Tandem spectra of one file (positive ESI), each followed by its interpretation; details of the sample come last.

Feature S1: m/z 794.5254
71.0863   23 = C5H11+
87.0447   25 = C4H7O2+
89.0603   19 = C4H9O2+
103.0394   100 = C4H7O3+
131.0701   10 = C6H11O3+
133.0866   22 = C6H13O3+
147.0652   11 = C6H11O4+
147.0806   8 = C10H11O+
175.0962   12 = C8H15O4+
191.0911   8 = C8H15O5+
191.1435   7 = C13H19O+
217.1591   12 = C15H21O+
235.1176   7 = C10H19O6+
235.1691   14
261.2225   6 = C18H29O+
305.2477   20 = C20H33O2+
745.9475   7
794.5363   10 = C40H76NO14+ (precursor)
-> Likely formula C40H72O14 ([M+NH4]+, ion C40H76NO14+). tR 7.0 min.
Structure candidates for C40H72O14 [M+NH4]+, most likely first: CCC(C)(C)c1ccc(OCCOCCOCCOCCOCCOCCOCCOCCOCCOCCOCCOCC(=O)O)c(C(C)(C)CC)c1 (in silico) 0.19; not listed 0.81

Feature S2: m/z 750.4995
71.0862   25 = C5H11+
87.0447   31 = C4H7O2+
89.0602   20 = C4H9O2+
103.0394   100 = C4H7O3+
121.0652   8 = C8H9O+
131.0707   13 = C6H11O3+
133.0859   19 = C6H13O3+
147.0651   14 = C6H11O4+
165.0910   10 = C10H13O2+
175.0962   10 = C8H15O4+
184.0735   9
191.0917   7 = C8H15O5+
191.1436   8 = C13H19O+
217.1594   12 = C15H21O+
235.1175   8
235.1693   24 = C15H23O2+
305.2472   20
336.6895   8
-> Likely formula C38H68O13 ([M+NH4]+, ion C38H72NO13+). tR 7.2 min.
Structure candidates for C38H68O13 [M+NH4]+, most likely first: CCC(C)(C)c1ccc(OCCOCCOCCOCCOCCOCCOCCOCCOCCOCCOCC(=O)O)c(C(C)(C)CC)c1 (in silico) 0.15; not listed 0.85

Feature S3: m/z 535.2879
177.0554   1
184.0737   1
193.1228   1 = C12H17O2+
251.1255   19 = C12H20NaO4+
285.1705   2 = C15H25O5+
307.1517   17
336.6762   1
339.9551   1
508.4035   1
535.2882   100 = C27H44NaO9+ (precursor)
-> Likely formula C27H44O9 ([M+Na]+, ion C27H44NaO9+). tR 6.9 min.

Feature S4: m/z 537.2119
137.0601   3
145.0285   11 = C9H5O2+
177.0548   100 = C10H9O3+
178.0580   2
189.0908   2
201.0910   2
219.1017   29 = C13H15O3+
-> Composition C30H33O9+; not identified further. tR 7.1 min.

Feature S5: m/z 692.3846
67.0549   19 = C5H7+
81.0704   19 = C6H9+
93.0704   15 = C7H9+
107.0859   10 = C8H11+
109.1017   10 = C8H13+
133.1014   15 = C10H13+
135.1168   10 = C10H15+
149.1326   19 = C11H17+
195.1379   25 = C12H19O2+
199.1329   15 = C11H19O3+
227.1275   14
267.1589   11
269.1748   100 = C15H25O4+
283.1541   12 = C15H23O5+
301.1647   84 = C15H25O6+
423.2740   19
477.2870   13
495.2955   89
-> Likely formula C33H54O14 ([M+NH4]+, ion C33H58NO14+). tR 7.1 min.

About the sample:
Species: Cercis canadensis
Acquired on: Orbitrap Fusion
Study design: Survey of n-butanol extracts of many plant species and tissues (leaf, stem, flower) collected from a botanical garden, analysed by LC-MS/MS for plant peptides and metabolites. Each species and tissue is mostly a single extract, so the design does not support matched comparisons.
Setting: botanical garden, adult live plants
Study: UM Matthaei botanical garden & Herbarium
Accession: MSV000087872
